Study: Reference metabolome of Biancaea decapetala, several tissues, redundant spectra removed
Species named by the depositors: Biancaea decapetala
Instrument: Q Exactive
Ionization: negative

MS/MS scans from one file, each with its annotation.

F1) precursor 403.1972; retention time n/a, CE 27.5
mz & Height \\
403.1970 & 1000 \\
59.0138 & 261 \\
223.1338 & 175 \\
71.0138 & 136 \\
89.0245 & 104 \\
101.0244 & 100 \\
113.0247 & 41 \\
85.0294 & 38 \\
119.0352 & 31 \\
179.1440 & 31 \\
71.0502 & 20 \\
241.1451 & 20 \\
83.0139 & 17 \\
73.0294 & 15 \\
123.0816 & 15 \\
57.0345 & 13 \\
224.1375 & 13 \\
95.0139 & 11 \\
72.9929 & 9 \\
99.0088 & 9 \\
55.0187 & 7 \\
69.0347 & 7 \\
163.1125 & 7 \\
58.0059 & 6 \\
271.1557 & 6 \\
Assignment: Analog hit: 12:4+3O fatty acyl hexoside | O=C(O)CC1CCC(=O)C1CC=CCCOC1OC(CO)C(O)C(O)C1O | [M-H]- | delta +16.0313 | +CH4. Ion C19H31O9-, neutral C19H32O9. The scaffold is a hypothesis.
Fragment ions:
55.0187 C3H3O-
57.0345 C3H5O-
59.0138 C2H3O2-
71.0138 C3H3O2-
71.0502 C4H7O-
73.0294 C3H5O2-
83.0139 C4H3O2-
85.0294 C4H5O2-
89.0245 C3H5O3-
95.0139 C5H3O2-
101.0244 C4H5O3-
113.0247 C5H5O3-
119.0352 C4H7O4-
163.1125 C11H15O-
179.1440 C12H19O-
223.1338 C13H19O3-
403.1970 precursor

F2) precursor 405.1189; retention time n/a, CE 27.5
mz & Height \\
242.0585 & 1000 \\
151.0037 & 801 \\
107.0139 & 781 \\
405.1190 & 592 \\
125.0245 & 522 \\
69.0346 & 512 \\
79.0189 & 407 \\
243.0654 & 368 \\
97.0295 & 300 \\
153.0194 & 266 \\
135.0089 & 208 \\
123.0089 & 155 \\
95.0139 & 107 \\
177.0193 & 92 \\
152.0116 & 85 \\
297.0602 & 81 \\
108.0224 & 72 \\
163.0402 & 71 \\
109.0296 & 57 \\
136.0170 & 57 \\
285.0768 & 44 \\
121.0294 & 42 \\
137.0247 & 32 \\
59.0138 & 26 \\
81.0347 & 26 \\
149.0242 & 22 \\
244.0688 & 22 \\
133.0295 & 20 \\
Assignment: Formula C20H22O9, ion [M-H]-. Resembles trichocarpin (O=C(OCc1ccccc1)c1cc(O)ccc1OC1OC(CO)C(O)C(O)C1O) but not peak for peak; possibly an isomer. (Organic oxygen compounds > Organooxygen compounds).
Fragment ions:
79.0189 C5H3O-
153.0194 C7H5O4-
163.0402 C9H7O3-
177.0193 C9H5O4-
242.0585 C14H10O4-•
285.0768 C16H13O5-
405.1190 precursor

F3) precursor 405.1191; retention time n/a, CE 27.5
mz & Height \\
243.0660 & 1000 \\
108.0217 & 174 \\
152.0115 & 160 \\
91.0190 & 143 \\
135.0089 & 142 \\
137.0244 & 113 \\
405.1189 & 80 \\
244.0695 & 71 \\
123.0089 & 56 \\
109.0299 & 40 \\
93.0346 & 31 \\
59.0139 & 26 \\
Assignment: Level 3: related to the [M-H]- ion of a known compound, O=C(Cc1ccccc1)c1ccc(OC2OC(CO)C(O)C(O)C2O)cc1O, with +O (+15.9949 Da). Formula C20H22O9, [M-H]-. Likely change: an extra oxygen (hydroxylated or oxidized form). The formula is firmer than the structure.
Fragment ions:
108.0217 C6H4O2-•
109.0299 C6H5O2-
152.0115 C7H4O4-•
243.0660 C14H11O4-
405.1189 precursor

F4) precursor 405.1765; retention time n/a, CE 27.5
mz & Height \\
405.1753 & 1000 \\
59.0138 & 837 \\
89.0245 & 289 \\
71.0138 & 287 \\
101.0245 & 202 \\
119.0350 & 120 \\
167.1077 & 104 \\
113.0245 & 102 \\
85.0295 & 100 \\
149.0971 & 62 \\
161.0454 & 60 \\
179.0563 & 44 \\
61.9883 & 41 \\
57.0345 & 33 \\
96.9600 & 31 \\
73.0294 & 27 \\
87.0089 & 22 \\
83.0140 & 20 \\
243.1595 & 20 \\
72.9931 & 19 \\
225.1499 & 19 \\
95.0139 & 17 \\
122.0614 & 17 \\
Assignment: Composition C18H29O10-; not identified further.
Fragment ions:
59.0138 C2H3O2-
71.0138 C3H3O2-
85.0295 C4H5O2-
89.0245 C3H5O3-
101.0245 C4H5O3-
113.0245 C5H5O3-
119.0350 C4H7O4-
149.0971 C10H13O-
161.0454 C6H9O5-
167.1077 C10H15O2-
179.0563 C6H11O6-
405.1753 precursor

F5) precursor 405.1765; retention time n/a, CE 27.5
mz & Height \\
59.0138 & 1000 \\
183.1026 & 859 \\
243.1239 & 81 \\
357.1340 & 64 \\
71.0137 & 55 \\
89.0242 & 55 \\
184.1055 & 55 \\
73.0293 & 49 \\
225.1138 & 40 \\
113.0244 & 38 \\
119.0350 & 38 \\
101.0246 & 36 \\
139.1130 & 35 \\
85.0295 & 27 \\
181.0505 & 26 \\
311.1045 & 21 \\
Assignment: Composition C18H29O10-; not identified further.
Fragment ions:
59.0138 C2H3O2-
71.0137 C3H3O2-
73.0293 C3H5O2-
89.0242 C3H5O3-
183.1026 C10H15O3-
225.1138 C12H17O4-
243.1239 C12H19O5-

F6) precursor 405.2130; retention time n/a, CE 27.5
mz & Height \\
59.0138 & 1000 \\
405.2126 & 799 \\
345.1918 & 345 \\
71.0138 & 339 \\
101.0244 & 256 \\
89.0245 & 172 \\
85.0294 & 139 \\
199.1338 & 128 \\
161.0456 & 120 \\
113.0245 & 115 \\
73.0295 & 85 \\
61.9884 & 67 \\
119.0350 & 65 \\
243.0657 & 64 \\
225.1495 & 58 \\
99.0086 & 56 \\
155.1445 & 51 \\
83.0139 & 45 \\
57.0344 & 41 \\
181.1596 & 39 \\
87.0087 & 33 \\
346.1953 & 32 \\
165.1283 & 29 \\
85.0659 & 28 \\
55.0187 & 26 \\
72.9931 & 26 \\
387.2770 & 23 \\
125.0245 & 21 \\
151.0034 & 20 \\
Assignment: Composition C19H33O9-; not identified further.
Fragment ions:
57.0344 C3H5O-
59.0138 C2H3O2-
71.0138 C3H3O2-
73.0295 C3H5O2-
83.0139 C4H3O2-
85.0294 C4H5O2-
89.0245 C3H5O3-
99.0086 C4H3O3-
101.0244 C4H5O3-
113.0245 C5H5O3-
119.0350 C4H7O4-
155.1445 C10H19O-
161.0456 C6H9O5-
199.1338 C11H19O3-
225.1495 C13H21O3-
345.1918 C17H29O7- (C2H4O2 lost)
405.2126 precursor

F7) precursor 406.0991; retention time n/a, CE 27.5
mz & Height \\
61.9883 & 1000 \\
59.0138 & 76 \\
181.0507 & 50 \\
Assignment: Level 4: C15H20NO12-.
Fragment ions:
59.0138 C2H3O2-
181.0507 C9H9O4-

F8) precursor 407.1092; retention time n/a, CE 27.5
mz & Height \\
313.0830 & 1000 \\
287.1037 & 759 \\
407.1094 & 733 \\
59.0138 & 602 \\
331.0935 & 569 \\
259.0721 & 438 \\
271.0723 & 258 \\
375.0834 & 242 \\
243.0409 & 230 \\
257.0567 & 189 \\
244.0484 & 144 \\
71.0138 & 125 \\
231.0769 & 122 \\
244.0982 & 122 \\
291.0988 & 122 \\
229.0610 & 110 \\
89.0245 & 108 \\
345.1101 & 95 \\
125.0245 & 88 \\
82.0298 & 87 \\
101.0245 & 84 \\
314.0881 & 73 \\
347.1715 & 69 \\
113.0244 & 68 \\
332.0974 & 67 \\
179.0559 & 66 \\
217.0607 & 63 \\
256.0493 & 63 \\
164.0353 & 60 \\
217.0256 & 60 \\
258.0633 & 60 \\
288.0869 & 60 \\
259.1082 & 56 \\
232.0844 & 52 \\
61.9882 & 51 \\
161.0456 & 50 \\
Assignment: Likely formula C18H20N2O9 ([M-H]-, ion C18H19N2O9-).
Fragment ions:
59.0138 C2H3O2-
71.0138 C3H3O2-
82.0298 C4H4NO-
89.0245 C3H5O3-
101.0245 C4H5O3-
113.0244 C5H5O3-
125.0245 C6H5O3-
161.0456 C6H9O5-
164.0353 C8H6NO3-
179.0559 C6H11O6-
243.0409 C12H7N2O4-
244.0484 C12H8N2O4-•
244.0982 C14H14NO3-
257.0567 C13H9N2O4-
258.0633 C10H12NO7-
259.0721 C13H11N2O4-
271.0723 C14H11N2O4-
287.1037 C15H15N2O4-
291.0988 C14H15N2O5-
313.0830 C16H13N2O5- (C2H6O4 lost)
331.0935 C16H15N2O6- (C2H4O3 lost)
345.1101 C17H17N2O6- (CH2O3 lost)
375.0834 C17H15N2O8- (CH4O lost)
407.1094 precursor

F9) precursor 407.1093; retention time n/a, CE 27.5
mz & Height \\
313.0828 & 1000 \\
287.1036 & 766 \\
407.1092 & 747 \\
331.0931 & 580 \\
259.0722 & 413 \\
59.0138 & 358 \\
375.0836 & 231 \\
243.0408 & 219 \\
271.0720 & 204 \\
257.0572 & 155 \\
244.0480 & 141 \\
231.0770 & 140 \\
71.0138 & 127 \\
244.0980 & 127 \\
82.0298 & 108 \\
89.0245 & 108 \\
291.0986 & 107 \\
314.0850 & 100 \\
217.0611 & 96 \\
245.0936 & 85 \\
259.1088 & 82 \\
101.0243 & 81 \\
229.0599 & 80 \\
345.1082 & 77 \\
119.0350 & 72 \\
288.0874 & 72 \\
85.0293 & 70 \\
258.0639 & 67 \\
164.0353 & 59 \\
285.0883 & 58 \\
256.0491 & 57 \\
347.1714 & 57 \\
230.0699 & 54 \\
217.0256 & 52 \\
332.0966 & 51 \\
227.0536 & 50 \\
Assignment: Likely formula C18H20N2O9 ([M-H]-, ion C18H19N2O9-).
Fragment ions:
59.0138 C2H3O2-
71.0138 C3H3O2-
82.0298 C4H4NO-
85.0293 C4H5O2-
89.0245 C3H5O3-
101.0243 C4H5O3-
119.0350 C4H7O4-
164.0353 C8H6NO3-
231.0770 C12H11N2O3-
243.0408 C12H7N2O4-
244.0980 C14H14NO3-
245.0936 C13H13N2O3-
257.0572 C13H9N2O4-
259.0722 C13H11N2O4-
259.1088 C14H15N2O3-
271.0720 C14H11N2O4-
285.0883 C15H13N2O4-
287.1036 C15H15N2O4-
288.0874 C15H14NO5-
291.0986 C14H15N2O5-
313.0828 C16H13N2O5- (C2H6O4 lost)
331.0931 C16H15N2O6- (C2H4O3 lost)
375.0836 C17H15N2O8- (CH4O lost)
407.1092 precursor

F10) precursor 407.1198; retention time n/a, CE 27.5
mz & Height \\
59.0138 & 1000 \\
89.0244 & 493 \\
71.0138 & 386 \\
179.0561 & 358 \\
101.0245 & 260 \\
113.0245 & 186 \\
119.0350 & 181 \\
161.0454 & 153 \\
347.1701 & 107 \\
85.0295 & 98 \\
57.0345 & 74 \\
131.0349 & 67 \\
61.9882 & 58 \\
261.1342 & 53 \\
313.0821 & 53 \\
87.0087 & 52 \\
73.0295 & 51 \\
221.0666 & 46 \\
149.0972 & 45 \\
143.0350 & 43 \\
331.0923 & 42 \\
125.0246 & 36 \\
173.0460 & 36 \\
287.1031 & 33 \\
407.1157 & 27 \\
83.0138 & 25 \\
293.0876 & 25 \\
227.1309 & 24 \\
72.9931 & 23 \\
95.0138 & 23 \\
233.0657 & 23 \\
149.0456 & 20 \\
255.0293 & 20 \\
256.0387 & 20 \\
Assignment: Composition C16H23O12-; not identified further.
Fragment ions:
57.0345 C3H5O-
59.0138 C2H3O2-
71.0138 C3H3O2-
73.0295 C3H5O2-
85.0295 C4H5O2-
87.0087 C3H3O3-
89.0244 C3H5O3-
101.0245 C4H5O3-
113.0245 C5H5O3-
119.0350 C4H7O4-
131.0349 C5H7O4-
143.0350 C6H7O4-
149.0972 C10H13O-
161.0454 C6H9O5-
179.0561 C6H11O6-
221.0666 C8H13O7-
261.1342 C12H21O6-
407.1157 precursor

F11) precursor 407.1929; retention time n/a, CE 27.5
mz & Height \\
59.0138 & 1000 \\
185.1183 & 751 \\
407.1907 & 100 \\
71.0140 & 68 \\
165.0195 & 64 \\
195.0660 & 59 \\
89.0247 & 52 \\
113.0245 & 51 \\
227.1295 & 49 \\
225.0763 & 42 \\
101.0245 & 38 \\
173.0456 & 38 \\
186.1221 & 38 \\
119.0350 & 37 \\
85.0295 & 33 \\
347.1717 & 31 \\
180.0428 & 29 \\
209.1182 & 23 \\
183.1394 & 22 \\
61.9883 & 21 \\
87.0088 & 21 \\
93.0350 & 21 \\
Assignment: Composition C18H31O10-; not identified further.
Fragment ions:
59.0138 C2H3O2-
71.0140 C3H3O2-
89.0247 C3H5O3-
113.0245 C5H5O3-
165.0195 C8H5O4-
185.1183 C10H17O3-
195.0660 C10H11O4-
227.1295 C12H19O4-
407.1907 precursor

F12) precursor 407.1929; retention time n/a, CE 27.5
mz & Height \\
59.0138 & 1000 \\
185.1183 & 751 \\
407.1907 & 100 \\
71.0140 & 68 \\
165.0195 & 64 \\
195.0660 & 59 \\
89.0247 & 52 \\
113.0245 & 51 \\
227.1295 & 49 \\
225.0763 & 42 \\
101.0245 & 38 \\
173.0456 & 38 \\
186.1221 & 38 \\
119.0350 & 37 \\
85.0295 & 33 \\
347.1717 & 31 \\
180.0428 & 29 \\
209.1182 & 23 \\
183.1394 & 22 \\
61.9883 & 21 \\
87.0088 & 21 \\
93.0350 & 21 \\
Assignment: Composition C18H31O10-; not identified further.
Fragment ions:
59.0138 C2H3O2-
71.0140 C3H3O2-
89.0247 C3H5O3-
113.0245 C5H5O3-
165.0195 C8H5O4-
185.1183 C10H17O3-
195.0660 C10H11O4-
227.1295 C12H19O4-
407.1907 precursor

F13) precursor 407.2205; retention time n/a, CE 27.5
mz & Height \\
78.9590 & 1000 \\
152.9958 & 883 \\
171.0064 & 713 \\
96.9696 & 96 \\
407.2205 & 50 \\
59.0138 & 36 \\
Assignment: [M-H]- of LPA 16:1, C19H37O7P.
Fragment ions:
78.9590 O3P-
96.9696 H2O4P-
152.9958 C3H6O5P-
171.0064 C3H8O6P-
407.2205 precursor

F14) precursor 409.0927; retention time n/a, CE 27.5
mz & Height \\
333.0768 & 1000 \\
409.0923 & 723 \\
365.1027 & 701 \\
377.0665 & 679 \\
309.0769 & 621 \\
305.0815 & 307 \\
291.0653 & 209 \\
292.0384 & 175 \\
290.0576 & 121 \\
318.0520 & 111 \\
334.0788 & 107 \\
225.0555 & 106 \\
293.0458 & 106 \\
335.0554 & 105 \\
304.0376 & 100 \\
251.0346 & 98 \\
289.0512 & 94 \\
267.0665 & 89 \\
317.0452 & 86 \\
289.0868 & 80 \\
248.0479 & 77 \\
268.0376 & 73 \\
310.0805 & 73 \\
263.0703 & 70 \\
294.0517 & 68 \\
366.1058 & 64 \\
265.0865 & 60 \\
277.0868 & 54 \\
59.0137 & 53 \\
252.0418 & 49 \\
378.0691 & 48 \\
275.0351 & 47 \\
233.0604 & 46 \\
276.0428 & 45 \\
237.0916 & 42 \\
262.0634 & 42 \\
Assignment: Composition C22H17O8-; not identified further.
Fragment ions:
59.0137 C2H3O2-
225.0555 C14H9O3-
233.0604 C16H9O2-
237.0916 C16H13O2-
267.0665 C16H11O4-
277.0868 C18H13O3-
289.0868 C19H13O3-
293.0458 C17H9O5-
309.0769 C18H13O5-
333.0768 C20H13O5- (C2H4O3 lost)
365.1027 C21H17O6- (CO2 lost)
377.0665 C21H13O7- (CH4O lost)
409.0923 precursor

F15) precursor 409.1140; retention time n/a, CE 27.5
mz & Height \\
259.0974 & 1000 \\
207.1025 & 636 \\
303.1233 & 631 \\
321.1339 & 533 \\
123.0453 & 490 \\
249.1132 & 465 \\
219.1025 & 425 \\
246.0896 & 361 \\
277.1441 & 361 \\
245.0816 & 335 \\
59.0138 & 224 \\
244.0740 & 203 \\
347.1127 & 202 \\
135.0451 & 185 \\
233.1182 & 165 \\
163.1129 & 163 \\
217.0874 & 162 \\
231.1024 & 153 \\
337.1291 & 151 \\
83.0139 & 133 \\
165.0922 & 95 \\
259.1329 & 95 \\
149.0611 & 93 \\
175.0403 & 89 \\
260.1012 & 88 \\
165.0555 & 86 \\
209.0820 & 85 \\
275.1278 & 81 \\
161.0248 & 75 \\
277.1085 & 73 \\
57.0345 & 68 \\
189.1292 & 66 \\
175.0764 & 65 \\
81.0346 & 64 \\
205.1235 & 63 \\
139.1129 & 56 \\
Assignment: Likely formula C19H22O10 ([M-H]-, ion C19H21O10-).
Fragment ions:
57.0345 C3H5O-
59.0138 C2H3O2-
81.0346 C5H5O-
83.0139 C4H3O2-
123.0453 C7H7O2-
135.0451 C8H7O2-
139.1129 C9H15O-
149.0611 C9H9O2-
161.0248 C9H5O3-
163.1129 C11H15O-
165.0555 C9H9O3-
165.0922 C10H13O2-
175.0403 C10H7O3-
175.0764 C11H11O2-
189.1292 C13H17O-
205.1235 C13H17O2-
207.1025 C12H15O3-
209.0820 C11H13O4-
217.0874 C13H13O3-
219.1025 C13H15O3-
231.1024 C14H15O3-
233.1182 C14H17O3-
244.0740 C14H12O4-•
245.0816 C14H13O4-
246.0896 C14H14O4-•
249.1132 C14H17O4-
259.0974 C15H15O4-
277.1085 C15H17O5-
277.1441 C16H21O4-
321.1339 C17H21O6- (C2O4 lost)
337.1291 C17H21O7- (C2O3 lost)

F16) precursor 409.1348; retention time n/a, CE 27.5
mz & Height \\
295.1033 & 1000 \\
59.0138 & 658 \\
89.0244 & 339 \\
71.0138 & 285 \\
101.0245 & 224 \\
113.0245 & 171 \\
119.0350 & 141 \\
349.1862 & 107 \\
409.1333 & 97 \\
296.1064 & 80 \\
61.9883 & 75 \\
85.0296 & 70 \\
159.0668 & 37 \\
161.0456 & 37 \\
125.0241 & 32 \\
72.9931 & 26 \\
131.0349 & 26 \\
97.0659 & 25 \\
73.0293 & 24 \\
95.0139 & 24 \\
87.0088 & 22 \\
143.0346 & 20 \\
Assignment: Composition C16H25O12-; not identified further.
Fragment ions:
59.0138 C2H3O2-
71.0138 C3H3O2-
85.0296 C4H5O2-
89.0244 C3H5O3-
101.0245 C4H5O3-
113.0245 C5H5O3-
119.0350 C4H7O4-
295.1033 C11H19O9-
409.1333 precursor

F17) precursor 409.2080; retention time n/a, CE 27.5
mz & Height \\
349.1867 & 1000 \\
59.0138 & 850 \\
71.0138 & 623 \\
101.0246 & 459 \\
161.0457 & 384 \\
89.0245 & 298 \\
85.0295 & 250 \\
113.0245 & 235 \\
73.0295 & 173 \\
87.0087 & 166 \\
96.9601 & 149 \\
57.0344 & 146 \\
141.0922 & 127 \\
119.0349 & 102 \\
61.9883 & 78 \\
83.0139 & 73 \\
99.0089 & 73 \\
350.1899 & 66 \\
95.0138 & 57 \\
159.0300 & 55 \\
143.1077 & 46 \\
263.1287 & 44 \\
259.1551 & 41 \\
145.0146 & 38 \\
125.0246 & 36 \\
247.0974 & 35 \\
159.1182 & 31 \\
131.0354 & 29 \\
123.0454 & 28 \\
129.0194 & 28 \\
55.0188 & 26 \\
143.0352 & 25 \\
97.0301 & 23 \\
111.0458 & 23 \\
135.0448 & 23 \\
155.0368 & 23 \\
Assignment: Composition C18H33O10-; not identified further.
Fragment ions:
57.0344 C3H5O-
59.0138 C2H3O2-
71.0138 C3H3O2-
73.0295 C3H5O2-
83.0139 C4H3O2-
85.0295 C4H5O2-
87.0087 C3H3O3-
89.0245 C3H5O3-
95.0138 C5H3O2-
99.0089 C4H3O3-
101.0246 C4H5O3-
113.0245 C5H5O3-
119.0349 C4H7O4-
141.0922 C8H13O2-
143.1077 C8H15O2-
159.0300 C6H7O5-
161.0457 C6H9O5-
259.1551 C13H23O5-
263.1287 C15H19O4-
349.1867 C16H29O8- (C2H4O2 lost)

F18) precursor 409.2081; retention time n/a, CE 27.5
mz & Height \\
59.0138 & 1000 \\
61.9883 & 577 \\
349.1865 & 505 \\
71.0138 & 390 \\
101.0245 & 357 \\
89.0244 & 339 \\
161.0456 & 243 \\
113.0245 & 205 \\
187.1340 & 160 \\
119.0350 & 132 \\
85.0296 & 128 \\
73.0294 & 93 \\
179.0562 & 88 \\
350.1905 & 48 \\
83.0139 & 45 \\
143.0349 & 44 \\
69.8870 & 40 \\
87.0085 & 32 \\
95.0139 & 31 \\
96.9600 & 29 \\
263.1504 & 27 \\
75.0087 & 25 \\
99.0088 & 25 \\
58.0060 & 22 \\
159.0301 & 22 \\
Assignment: Composition C18H33O10-; not identified further.
Fragment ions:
59.0138 C2H3O2-
71.0138 C3H3O2-
73.0294 C3H5O2-
83.0139 C4H3O2-
85.0296 C4H5O2-
89.0244 C3H5O3-
101.0245 C4H5O3-
113.0245 C5H5O3-
119.0350 C4H7O4-
143.0349 C6H7O4-
161.0456 C6H9O5-
179.0562 C6H11O6-
187.1340 C10H19O3-
349.1865 C16H29O8- (C2H4O2 lost)
